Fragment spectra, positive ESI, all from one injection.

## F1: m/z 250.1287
60.0449 9 C2H6NO+ (C8H14O5 lost)
84.0445 35 C4H6NO+ (C6H14O5 lost)
96.0444 7 C5H6NO+ (C5H14O5 lost)
98.0601 7 C5H8NO+ (C5H12O5 lost)
126.0553 100 C6H8NO2+ (C4H12O4 lost)
127.0586 7
136.0622 19
138.0554 28 C7H8NO2+ (C3H12O4 lost)
144.0658 30 C6H10NO3+ (C4H10O3 lost)
168.0657 7 C8H10NO3+ (C2H10O3 lost)
186.0765 19 C8H12NO4+ (C2H8O2 lost)
204.0870 21 C8H14NO5+ (C2H6O lost)
Result: Ion formula C10H20NO6+; adduct and structure open. Retention time: 0.4 min.

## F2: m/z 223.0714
80.0497 12 C5H6N+ (C5H5NO4 lost)
84.0809 16
86.0966 10
101.0599 18
108.0445 100 C6H6NO+ (C4H5NO3 lost)
112.0508 14
123.0920 11 C7H11N2+ (C3O4 lost)
155.9748 10
160.0394 11 C9H6NO2+ (CH5NO2 lost)
178.0502 51 C9H8NO3+ (CH3NO lost)
200.9729 10
205.0975 30
206.0452 53 C10H8NO4+ (NH3 lost)
206.0929 30
Result: Ion formula C10H11N2O4+; adduct and structure open. Retention time: 0.5 min.

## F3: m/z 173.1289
72.0810 22 C4H10N+ (C4H7NO2 lost)
86.0965 36 C5H12N+ (C3H5NO2 lost)
87.0441 11 C4H7O2+ (C4H10N2 lost)
100.0758 10 C5H10NO+ (C3H7NO lost)
114.0916 100 C6H12NO+ (C2H5NO lost)
126.0375 16
128.0709 30 C6H10NO2+ (C2H7N lost)
128.9510 13
131.1182 59 C6H15N2O+ (C2H2O lost)
139.0757 14
146.9617 10
156.0478 22
156.1384 12
173.1287 15 C8H17N2O2+ (precursor)
Result: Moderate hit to N-(4-acetamidobutyl)acetamide, O=C(C)NCCCCNC(C)=O; C8H16N2O2 as [M+H]+. The formula is firmer than the structure. Retention time: 0.5 min.

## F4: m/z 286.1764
70.0655 100 C4H8N+
72.0811 32 C4H10N+
84.0809 16 C5H10N+
86.0966 21 C5H12N+
109.0287 5 C6H5O2+ (C7H19N3O2 lost)
116.0708 9 C5H10NO2+ (C8H14N2O2 lost)
129.1026 6 C6H13N2O+ (C7H11NO3 lost)
141.1027 29 C7H13N2O+ (C6H11NO3 lost)
169.0973 17 C8H13N2O2+ (C5H11NO2 lost)
171.1492 8 C9H19N2O+ (C4H5NO3 lost)
187.1082 7 C8H15N2O3+ (C5H9NO lost)
215.1392 59 C10H19N2O3+ (C3H5NO lost)
216.1427 5
286.1766 11 C13H24N3O4+ (precursor)
Result: Ion C13H24N3O4+, likely [M+H]+ of C13H23N3O4; structure open. Class: Carboxylic acids and derivatives. Retention time: 0.5 min.
Ranked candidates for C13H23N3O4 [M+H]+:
  Ala-Val-Pro, CC(N)C(=O)NC(C(=O)N1CCCC1C(=O)O)C(C)C 0.30
  none of these 0.70

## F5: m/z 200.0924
86.0966 26 C5H12N+ (C4H2O4 lost)
100.0758 11 C5H10NO+ (C4H4O3 lost)
126.0917 14 C7H12NO+ (C2H2O3 lost)
128.9511 13
131.9746 12
136.0761 10 C8H10NO+ (CH2O2 + H2O lost)
140.0710 10 C7H10NO2+ (C2H4O2 lost)
154.0865 100 C8H12NO2+ (CH2O2 lost)
155.0898 10
156.1020 11 C8H14NO2+ (CO2 lost)
164.0707 10 C9H10NO2+ (2 H2O lost)
182.0816 37 C9H12NO3+ (H2O lost)
183.0657 15 C9H11O4+ (NH3 lost)
200.0923 32 C9H14NO4+ (precursor)
Result: Ion formula probably C9H14NO4+. Retention time: 0.6 min.

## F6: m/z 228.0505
70.0655 48
84.0446 30 C4H6NO+ (C5H4O5 lost)
84.0810 13
86.0966 12
111.0443 14 C6H7O2+ (C3H3NO4 lost)
138.0554 27 C7H8NO2+ (C2H2O4 lost)
139.0394 100 C7H7O3+ (C2H3NO3 lost)
154.0501 45 C7H8NO3+ (C2H2O3 lost)
168.0295 12 C7H6NO4+ (C2H4O2 lost)
182.0451 32 C8H8NO4+ (CH2O2 lost)
184.0432 13
186.0401 13 C7H8NO5+ (C2H2O lost)
200.0561 19 C8H10NO5+ (CO lost)
228.0504 62 C9H10NO6+ (precursor)
Result: Ion C9H10NO6+, likely [M+H]+ of C9H9NO6; structure open. Retention time: 0.6 min.

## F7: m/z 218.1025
71.0495 12 C4H7O+ (C5H9NO4 lost)
84.0445 35 C4H6NO+ (C5H10O4 lost)
86.0966 5 C5H12N+ (C4H4O5 lost)
90.0551 15 C3H8NO2+ (C6H8O3 lost)
102.0551 26 C4H8NO2+ (C5H8O3 lost)
114.0375 7
120.0810 9 C8H10N+ (CH6O5 lost)
130.0503 100 C5H8NO3+ (C4H8O2 lost)
148.0607 48 C5H10NO4+ (C4H6O lost)
172.0430 6
172.0607 5 C7H10NO4+ (C2H6O lost)
172.0971 5 C8H14NO3+ (CH2O2 lost)
172.1334 10
202.1078 7
Result: Ion C9H16NO5+, likely [M+H]+ of C9H15NO5; structure open. Retention time: 0.8 min.
Ranked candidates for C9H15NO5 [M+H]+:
  2-(butanoylamino)pentanedioic acid, CCCC(=O)NC(CCC(=O)O)C(=O)O 0.42
  none of these 0.58

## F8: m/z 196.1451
70.0655 23 C4H8N+ (C6H10N2O lost)
72.0811 10 C4H10N+ (C6H8N2O lost)
73.0287 9
89.0597 8
95.0605 100 C5H7N2+ (C5H11NO lost)
100.1122 26 C6H14N+ (C4H4N2O lost)
112.0871 78 C5H10N3+ (C5H8O lost)
131.9513 8
132.0448 20
137.0601 27
150.0554 14
172.9779 9
178.1342 19 C10H16N3+ (H2O lost)
196.1450 79 C10H18N3O+ (precursor)
Result: Ion C10H18N3O+, likely [M+H]+ of C10H17N3O; structure open. Retention time: 0.8 min.

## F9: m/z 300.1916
70.0654 52 C4H8N+
72.0811 29 C4H10N+
84.0809 25 C5H10N+
86.0966 71 C5H12N+
102.0915 22 C5H12NO+ (C9H14N2O3 lost)
116.0709 26 C5H10NO2+ (C9H16N2O2 lost)
126.0917 11 C7H12NO+ (C7H14N2O3 lost)
183.1497 14 C10H19N2O+ (C4H7NO3 lost)
185.1653 51 C10H21N2O+ (C4H5NO3 lost)
187.1081 100 C8H15N2O3+ (C6H11NO lost)
213.1238 13 C10H17N2O3+ (C4H9NO lost)
213.1601 18 C11H21N2O2+ (C3H5NO2 lost)
255.1339 14 C12H19N2O4+ (C2H7N lost)
300.1927 14 C14H26N3O4+ (precursor)
Result: Ion C14H26N3O4+, likely [M+H]+ of C14H25N3O4; structure open. Retention time: 0.8 min.
Ranked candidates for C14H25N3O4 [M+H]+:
  Ile-Pro-Ala, CCC(C)C(N)C(=O)N1CCCC1C(=O)NC(C)C(=O)O 0.17
  Leu-Pro-Ala, CC(C)CC(N)C(=O)N1CCCC1C(=O)NC(C)C(=O)O 0.03
  none of these 0.80

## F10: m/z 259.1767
70.0654 31 C4H8N+ (C7H15N3O3 lost)
72.0811 15 C4H10N+ (C7H13N3O3 lost)
84.0809 33 C5H10N+ (C6H13N3O3 lost)
86.0965 44 C5H12N+ (C6H11N3O3 lost)
101.0711 21 C4H9N2O+ (C7H14N2O2 lost)
116.0708 14 C5H10NO2+ (C6H13N3O lost)
130.0867 13 C6H12NO2+ (C5H11N3O lost)
132.1022 23 C6H14NO2+ (C5H9N3O lost)
136.0761 22 C8H10NO+ (C3H13N3O2 lost)
158.0925 31 C6H12N3O2+ (C5H11NO lost)
175.1190 21 C6H15N4O2+ (C5H8O lost)
200.1287 19 C10H18NO3+ (CH5N3 lost)
242.1499 19 C11H20N3O3+ (NH3 lost)
259.1767 100 C11H23N4O3+ (precursor)
Result: Ion C11H23N4O3+, likely [M+H]+ of C11H22N4O3; structure open. Retention time: 0.8 min.
Ranked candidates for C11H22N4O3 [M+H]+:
  Arg-C5:0, CCCCC(=O)NC(CCCNC(=N)N)C(=O)O (in silico) 0.07
  CC(C)CC(=O)NC(CCCNC(=N)N)C(=O)O (in silico) 0.03
  none of these 0.90

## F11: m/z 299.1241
70.0655 34 C4H8N+
84.0810 16 C5H10N+
116.0708 15 C5H10NO2+ (C8H9NO4 lost)
178.0867 29 C10H12NO2+ (C3H7NO4 lost)
187.1082 59 C8H15N2O3+ (C5H4O3 lost)
194.0818 46 C10H12NO3+ (C3H7NO3 lost)
221.0923 53 C11H13N2O3+ (C2H6O3 lost)
222.0763 96 C11H12NO4+ (C2H7NO2 lost)
223.0800 16
236.0920 29 C12H14NO4+ (CH5NO2 lost)
239.1029 40 C11H15N2O4+ (C2H4O2 lost)
246.0763 47 C13H12NO4+ (2 H2O + NH3 lost)
264.0869 100 C13H14NO5+ (H2O + NH3 lost)
265.0901 15
Result: Ion formula probably C13H19N2O6+. Retention time: 0.8 min.
Ranked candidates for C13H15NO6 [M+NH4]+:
  O=C(O)CCc1cc(O)c2n(c1=O)C(C(=O)O)CCC2 0.16
  none of these 0.84

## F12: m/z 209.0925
70.0655 13 C4H8N+ (C6H5NO3 lost)
87.0442 19 C4H7O2+ (C6H6N2O lost)
107.0493 38 C7H7O+ (C3H6N2O2 lost)
120.0811 6 C8H10N+ (C2H3NO3 lost)
123.0555 33 C6H7N2O+ (C4H6O2 lost)
133.0653 15 C9H9O+ (CH4N2O2 lost)
149.1076 24
150.1109 7
162.0551 8 C9H8NO2+ (CH5NO lost)
164.0708 11 C9H10NO2+ (CH3NO lost)
168.1021 13
181.0976 9 C9H13N2O2+ (CO lost)
192.1024 16
209.0925 100 C10H13N2O3+ (precursor)
Result: Ion formula C10H13N2O3+; adduct and structure open. Retention time: 1.0 min.

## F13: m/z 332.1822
72.0811 22 C4H10N+
74.0603 18 C3H8NO+
84.0809 24 C5H10N+
86.0966 100 C5H12N+
102.0551 28 C4H8NO2+
130.0866 47 C6H12NO2+
132.1024 48 C6H14NO2+
155.0818 34 C7H11N2O2+ (C7H15NO4 lost)
173.0927 42 C7H13N2O3+ (C7H13NO3 lost)
175.1081 24 C7H15N2O3+ (C7H11NO3 lost)
187.1083 17 C8H15N2O3+ (C6H11NO3 lost)
201.0876 24 C8H13N2O4+ (C6H13NO2 lost)
203.1034 15 C8H15N2O4+ (C6H11NO2 lost)
221.0921 38 C11H13N2O3+ (C3H13NO3 lost)
Result: Ion C14H26N3O6+, likely [M+H]+ of C14H25N3O6; structure open. Retention time: 1.0 min.

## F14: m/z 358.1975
70.0654 80 C4H8N+
72.0811 17 C4H10N+
84.0444 7 C4H6NO+
84.0810 33 C5H10N+
86.0965 100 C5H12N+
116.0706 10 C5H10NO2+
129.1025 38 C6H13N2O+
132.1023 23 C6H14NO2+
144.1384 11 C8H18NO+
181.0975 14 C9H13N2O2+ (C7H15NO4 lost)
199.1810 24 C11H23N2O+ (C5H5NO5 lost)
209.0923 20 C10H13N2O3+ (C6H15NO3 lost)
245.1136 30 C10H17N2O5+ (C6H11NO lost)
300.1335 10
Result: Ion C16H28N3O6+, likely [M+H]+ of C16H27N3O6; structure open. Retention time: 1.0 min.
Ranked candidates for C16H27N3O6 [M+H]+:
  Pro-Glu-Ile, CCC(C)C(NC(=O)C(CCC(=O)O)NC(=O)C1CCCN1)C(=O)O 0.12
  Glu-Ile-Pro, CCC(C)C(NC(=O)C(N)CCC(=O)O)C(=O)N1CCCC1C(=O)O 0.03
  none of these 0.85

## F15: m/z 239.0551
84.0445 21
89.0598 46
95.0493 20 C6H7O+ (C5H4O5 lost)
114.0553 26
121.0651 45 C8H9O+ (C3H2O5 lost)
133.0863 30
142.0504 37
147.0443 56 C9H7O2+ (C2H4O4 lost)
149.0600 22 C9H9O2+ (C2H2O4 lost)
165.0547 42 C9H9O3+ (C2H2O3 lost)
175.0393 78 C10H7O3+ (CH2O2 + H2O lost)
193.0502 100 C10H9O4+ (CH2O2 lost)
193.1344 34
221.0444 37 C11H9O5+ (H2O lost)
Result: Ion formula C11H11O6+; adduct and structure open. Retention time: 1.1 min.

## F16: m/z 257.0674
72.0811 10
84.0809 9
121.0651 39 C8H9O+ (C3H4O6 lost)
126.0377 23
129.0549 34 C6H9O3+ (C5H4O4 lost)
147.0443 14 C9H7O2+ (C2H6O5 lost)
149.0599 36 C9H9O2+ (C2H4O5 lost)
165.0551 10 C9H9O3+ (C2H4O4 lost)
175.0393 30 C10H7O3+ (CH6O4 lost)
193.0502 41 C10H9O4+ (CH2O2 + H2O lost)
221.0444 100 C11H9O5+ (2 H2O lost)
222.0479 13
229.0641 28
239.0551 21 C11H11O6+ (H2O lost)
Result: Ion C11H13O7+, likely [M+H]+ of C11H12O7; structure open. Retention time: 1.1 min.

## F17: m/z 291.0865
68.9975 7 C3HO2+
111.0079 100 C5H3O3+ (C10H12O3 lost)
112.0113 6
161.0599 14 C10H9O2+ (C5H6O4 lost)
185.0601 8 C12H9O2+ (C3H6O4 lost)
189.0550 24 C11H9O3+ (C4H6O3 lost)
213.0547 5 C13H9O3+ (C2H6O3 lost)
227.0704 13 C14H11O3+ (CH2O2 + H2O lost)
231.0653 18 C13H11O4+ (C2H4O2 lost)
255.0652 5 C15H11O4+ (2 H2O lost)
273.0758 50 C15H13O5+ (H2O lost)
274.0796 9
291.0857 9 C15H15O6+ (precursor)
Result: Ion C15H15O6+, likely [M+H]+ of C15H14O6; structure open. Retention time: 1.1 min.

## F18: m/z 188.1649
55.0547 12 C4H7+ (C6H15NO2 lost)
83.0493 12 C5H7O+ (C5H15NO lost)
88.1122 17 C5H14N+ (C5H8O2 lost)
100.0758 33 C5H10NO+ (C5H12O lost)
101.0598 43 C5H9O2+ (C5H13N lost)
111.0806 12 C7H11O+ (C3H11NO lost)
120.0810 19
125.0964 13 C8H13O+ (C2H9NO lost)
137.0602 14
142.0325 18
146.0605 15
170.1543 10 C10H20NO+ (H2O lost)
173.0813 14
188.1650 100 C10H22NO2+ (precursor)
Result: Ion C10H22NO2+, likely [M+H]+ of C10H21NO2; structure open. Retention time: 1.4 min.

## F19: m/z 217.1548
69.0703 5 C5H9+ (C5H12N2O3 lost)
72.0811 6 C4H10N+ (C6H11NO3 lost)
80.9481 5
86.0965 100 C5H12N+ (C5H9NO3 lost)
87.0999 6
154.1229 11 C9H16NO+ (CH5NO2 lost)
155.1072 4 C9H15O2+ (CH6N2O lost)
170.1178 7 C9H16NO2+ (CH5NO lost)
172.1331 14 C9H18NO2+ (CH3NO lost)
176.9724 5
183.1019 5
194.9738 4
Result: Ion C10H21N2O3+, likely [M+H]+ of C10H20N2O3; structure open. Class: Carboxylic acids and derivatives. Retention time: 1.5 min.

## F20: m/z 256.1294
69.0704 6 C5H9+ (C6H9N3O4 lost)
70.0655 100 C4H8N+ (C7H10N2O4 lost)
89.0600 11 C4H9O2+ (C7H9N3O2 lost)
98.0602 5 C5H8NO+ (C6H10N2O3 lost)
98.0965 7 C6H12N+ (C5H6N2O4 lost)
133.0861 6 C6H13O3+ (C5H5N3O lost)
139.0874 11 C7H11N2O+ (C4H7NO3 lost)
151.0968 5 C6H15O4+ (C5H3N3 lost)
202.1089 5
211.1082 21 C10H15N2O3+ (CH3NO lost)
227.0269 4
256.1294 26 C11H18N3O4+ (precursor)
Result: Ion formula C11H18N3O4+; adduct and structure open. Retention time: 1.7 min.

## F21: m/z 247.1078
86.0965 14
132.0812 8 C9H10N+ (C4H5NO3 lost)
144.0811 11 C10H10N+ (C3H5NO3 lost)
156.0809 100 C11H10N+ (C2H5NO3 lost)
157.0843 12
170.0600 9 C11H8NO+ (C2H7NO2 lost)
174.0915 23 C11H12NO+ (C2H3NO2 lost)
184.0762 15 C12H10NO+ (CH5NO2 lost)
188.0712 14 C11H10NO2+ (C2H5NO lost)
202.0867 13 C12H12NO2+ (CH3NO lost)
224.9275 23
229.0971 12 C13H13N2O2+ (H2O lost)
230.0815 23 C13H12NO3+ (NH3 lost)
247.1073 14 C13H15N2O3+ (precursor)
Result: Ion C13H15N2O3+, likely [M+H]+ of C13H14N2O3; structure open. Retention time: 1.7 min.
Ranked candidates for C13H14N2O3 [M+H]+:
  O=C(O)C1Cc2c([nH]c3ccccc23)C(CO)N1 0.43
  2-amino-5-(1H-indol-3-yl)-4-oxopentanoic acid, NC(CC(=O)Cc1c[nH]c2ccccc12)C(=O)O 0.04
  none of these 0.53

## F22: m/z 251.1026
84.0811 6 C5H10N+ (C7H5NO4 lost)
86.0966 9
89.0597 4 C4H9O2+ (C8H6N2O2 lost)
91.8880 7
163.0870 7 C9H11N2O+ (C3H4O3 lost)
177.0666 5 C9H9N2O2+ (C3H6O2 lost)
192.1018 5 C11H14NO2+ (CHNO2 lost)
203.0815 7 C11H11N2O2+ (CH4O2 lost)
205.0978 7 C11H13N2O2+ (CH2O2 lost)
207.0767 37 C10H11N2O3+ (C2H4O lost)
208.0801 5
233.0922 48 C12H13N2O3+ (H2O lost)
234.0955 7
251.1027 100 C12H15N2O4+ (precursor)
Result: Ion formula C12H15N2O4+; adduct and structure open. Retention time: 1.8 min.

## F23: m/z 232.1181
57.0704 16 C4H9+ (C6H9NO5 lost)
72.0811 16 C4H10N+ (C6H8O5 lost)
74.0603 13 C3H8NO+ (C7H10O4 lost)
84.0445 68 C4H6NO+ (C6H12O4 lost)
85.0650 16 C5H9O+ (C5H9NO4 lost)
86.0965 14 C5H12N+ (C5H6O5 lost)
100.0757 13 C5H10NO+ (C5H8O4 lost)
102.0551 42 C4H8NO2+ (C6H10O3 lost)
130.0503 100 C5H8NO3+ (C5H10O2 lost)
144.0811 61
145.0845 14
146.0968 18
148.0607 62 C5H10NO4+ (C5H8O lost)
158.0814 64 C7H12NO3+ (C3H6O2 lost)
Result: Ion C10H18NO5+, likely [M+H]+ of C10H17NO5; structure open. Retention time: 2.0 min.
Ranked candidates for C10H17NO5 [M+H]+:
  CC(C)CC(=O)NC(CCC(=O)O)C(=O)O 0.19
  Glu-C5:0, CCCCC(=O)NC(CCC(=O)O)C(=O)O (in silico) 0.06
  none of these 0.75

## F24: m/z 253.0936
70.0655 8 C4H8N+ (C6H5N3O4 lost)
84.0809 12 C5H10N+ (C5H3N3O4 lost)
86.0601 6 C4H8NO+ (C6H5N3O3 lost)
86.0966 7
87.0442 11 C4H7O2+ (C6H6N4O2 lost)
90.9768 10
95.0856 8 C7H11+ (C3H2N4O4 lost)
120.0809 7 C8H10N+ (C2H3N3O4 lost)
207.0880 100 C9H11N4O2+ (CH2O2 lost)
208.0609 11
208.0909 10
213.9226 10
217.0965 10
253.0925 67 C10H13N4O4+ (precursor)
Result: Ion C10H13N4O4+, likely [M+H]+ of C10H12N4O4; structure open. Retention time: 2.0 min.

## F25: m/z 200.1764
60.0561 7
69.0702 16 C5H9+ (C5H13N3O lost)
73.0651 15 C4H9O+ (C6H13N3 lost)
90.0914 29 C4H12NO+ (C6H10N2 lost)
132.1135 97 C5H14N3O+ (C5H8 lost)
133.1168 5
200.1763 100 C10H22N3O+ (precursor)
Result: Ion C10H22N3O+, likely [M+H]+ of C10H21N3O; structure open. Retention time: 2.0 min.
Ranked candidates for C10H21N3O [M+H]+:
  CC(C)=CCNC(=N)NCCCCO (in silico) 0.13
  CC(C)=CCN(CCCCO)C(=N)N (in silico) 0.03
  none of these 0.84

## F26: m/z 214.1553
60.0561 5
69.0702 18 C5H9+ (C5H11N3O2 lost)
86.0601 10 C4H8NO+ (C6H12N2O lost)
87.0441 21 C4H7O2+ (C6H13N3 lost)
104.0707 10 C4H10NO2+ (C6H10N2 lost)
128.0821 7 C5H10N3O+ (C5H10O lost)
146.0927 100 C5H12N3O2+ (C5H8 lost)
147.0961 6
214.1553 83 C10H20N3O2+ (precursor)
Result: Ion C10H20N3O2+, likely [M+H]+ of C10H19N3O2; structure open. Retention time: 2.1 min.
Ranked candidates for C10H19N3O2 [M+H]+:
  CC(C)=CCNC(N)=NCCCC(=O)O 0.21
  N-(3-carboxypropyl)-N-(3-methyl-2-butenyl) guanidine, CC(C)=CCN(CCCC(=O)O)C(=N)N 0.10
  CC(C)=CCOC(=O)CCCN=C(N)N (in silico) 0.06
  none of these 0.63

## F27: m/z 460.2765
70.0655 5 C4H8N+
72.0811 14 C4H10N+
84.0811 9 C5H10N+
86.0966 100 C5H12N+
87.0999 6
129.1025 8 C6H13N2O+
136.0762 13 C8H10NO+
157.1339 8 C8H17N2O+
159.1130 41 C7H15N2O2+
161.0921 10 C6H13N2O3+
185.1287 17 C9H17N2O2+
187.1080 34 C8H15N2O3+
274.1767 6 C12H24N3O4+ (C8H14N2O3 lost)
300.1914 10 C14H26N3O4+ (C6H12N2O3 lost)
Result: Ion C20H38N5O7+, likely [M+H]+ of C20H37N5O7; structure open. Retention time: 2.1 min.
Ranked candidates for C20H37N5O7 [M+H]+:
  CCC(C)C(NC(=O)C(NC(=O)C(N)CO)C(C)C)C(=O)NC(C)C(=O)NC(C)C(=O)O (in silico) 0.11
  none of these 0.89

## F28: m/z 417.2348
70.0654 24 C4H8N+
72.0811 95 C4H10N+
84.0809 23 C5H10N+
86.0965 100 C5H12N+
102.0551 17 C4H8NO2+
110.0715 20 C5H8N3+
129.1027 10 C6H13N2O+
130.0869 15 C6H12NO2+
132.1023 19 C6H14NO2+
143.1181 21 C7H15N2O+
187.0720 14 C7H11N2O4+
189.1239 23 C8H17N2O3+
201.1240 56 C9H17N2O3+
229.1180 31 C10H17N2O4+ (C8H16N2O3 lost)
Result: Ion C18H33N4O7+, likely [M+H]+ of C18H32N4O7; structure open. Retention time: 2.2 min.

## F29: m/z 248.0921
70.0655 4 C4H8N+ (C9H6O4 lost)
96.0444 5 C5H6NO+ (C8H8O3 lost)
106.0865 16
107.0493 25 C7H7O+ (C6H7NO3 lost)
124.0873 9
135.1171 5
174.0917 7 C11H12NO+ (C2H2O3 lost)
202.0868 100 C12H12NO2+ (CH2O2 lost)
203.0901 14
224.9272 10
248.0917 6 C13H14NO4+ (precursor)
Result: Ion formula probably C13H14NO4+. Retention time: 2.2 min.

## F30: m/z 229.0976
86.0966 3
130.0656 7 C9H8N+ (C4H5NO2 lost)
144.0811 4 C10H10N+ (C3H3NO2 lost)
146.0604 9 C9H8NO+ (C4H5NO lost)
158.0966 51 C11H12N+ (C2HNO2 lost)
168.0810 7 C12H10N+ (CH3NO2 lost)
183.0921 75 C12H11N2+ (CH2O2 lost)
184.0955 10
188.0710 19 C11H10NO2+ (C2H3N lost)
214.0867 15
229.0973 100 C13H13N2O2+ (precursor)
Result: Ion formula C13H13N2O2+; adduct and structure open. Retention time: 2.3 min.

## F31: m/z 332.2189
70.0654 42 C4H8N+
72.0811 100 C4H10N+
74.0603 40 C3H8NO+
86.0965 47 C5H12N+
128.1073 54 C7H14NO+
132.1023 16 C6H14NO2+
141.1025 13 C7H13N2O+ (C8H17NO4 lost)
155.1180 12 C8H15N2O+ (C7H15NO4 lost)
173.1288 81 C8H17N2O2+ (C7H13NO3 lost)
187.1447 15 C9H19N2O2+ (C6H11NO3 lost)
201.1239 60 C9H17N2O3+ (C6H13NO2 lost)
215.1392 13 C10H19N2O3+ (C5H11NO2 lost)
233.1496 54 C10H21N2O4+ (C5H9NO lost)
263.1394 15
Result: Ion C15H30N3O5+, likely [M+H]+ of C15H29N3O5; structure open. Retention time: 2.3 min.
Ranked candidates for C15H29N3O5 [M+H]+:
  Val-Thr-Leu, CC(C)CC(NC(=O)C(NC(=O)C(N)C(C)C)C(C)O)C(=O)O 0.13
  Val-Thr-Ile, CCC(C)C(NC(=O)C(NC(=O)C(N)C(C)C)C(C)O)C(=O)O 0.05
  none of these 0.82

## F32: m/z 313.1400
70.0654 58 C4H8N+
72.0811 25 C4H10N+
84.0809 31 C5H10N+
86.0966 100 C5H12N+
116.0709 37 C5H10NO2+ (C9H11NO4 lost)
130.0867 20 C6H12NO2+ (C8H9NO4 lost)
164.1073 28 C10H14NO+ (C4H7NO5 lost)
208.0968 35 C11H14NO3+ (C3H7NO3 lost)
210.1127 22 C11H16NO3+ (C3H5NO3 lost)
236.0918 81 C12H14NO4+ (C2H7NO2 lost)
250.1075 36 C13H16NO4+ (CH5NO2 lost)
253.1185 52 C12H17N2O4+ (C2H4O2 lost)
260.0910 36 C14H14NO4+ (2 H2O + NH3 lost)
278.1025 96 C14H16NO5+ (H2O + NH3 lost)
Result: Ion formula probably C14H21N2O6+. Retention time: 2.4 min.

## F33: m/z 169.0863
81.0701 40 C6H9+ (C3H4O3 lost)
95.0856 15 C7H11+ (C2H2O3 lost)
107.0856 16 C8H11+ (CH2O3 lost)
109.0650 100 C7H9O+ (C2H4O2 lost)
110.0601 14
111.0443 43 C6H7O2+ (C3H6O lost)
111.0806 23 C7H11O+ (C2H2O2 lost)
123.0807 47 C8H11O+ (CH2O2 lost)
125.0965 19 C8H13O+ (CO2 lost)
127.0756 18 C7H11O2+ (C2H2O lost)
128.0196 22
138.0918 15
146.0300 17
169.0861 21 C9H13O3+ (precursor)
Result: Ion formula C9H13O3+; adduct and structure open. Retention time: 2.4 min.

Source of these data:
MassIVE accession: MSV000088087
